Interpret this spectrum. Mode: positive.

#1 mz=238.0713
**small** 59.0497 [C3H7O+ loss of C8H5NO4],60.0812,82.0654,87.0441,89.0598,95.0495,101.0599 [C5H9O2+ loss of C6H3NO3],107.0493,130.0652,131.0494,133.0523,135.0438,148.0760 [C9H10NO+ loss of C2H2O4],149.0965,152.0709,162.0506,163.0391,164.0717,177.0737,179.0532,188.0345,192.0655 [C10H10NO3+ loss of CH2O2],194.1173,197.0805,216.9513,220.0980,221.0641,222.0761,222.1237
**large** 105.0337 [C7H5O+ loss of C4H7NO4],149.0600 [C9H9O2+ loss of C2H3NO3],161.0473 [C9H7NO2+•],163.0755 [C10H11O2+ loss of CHNO3],176.0708 [C10H10NO2+ loss of CH2O3],178.0501 [C9H8NO3+ loss of C2H4O2],220.0609 [C11H10NO4+ loss of H2O]
Assignment: C11H12NO5+; most likely C11H11NO5 as [M+H]+. No structure assigned. Elutes at 1.7 min.

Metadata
Organism: Mus musculus
Acquired on: Q Exactive
Preparation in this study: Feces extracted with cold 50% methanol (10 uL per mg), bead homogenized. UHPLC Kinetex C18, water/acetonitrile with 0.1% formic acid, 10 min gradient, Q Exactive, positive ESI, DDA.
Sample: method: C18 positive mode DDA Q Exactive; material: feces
Title: Maternal Infant Mouse Antibiotics
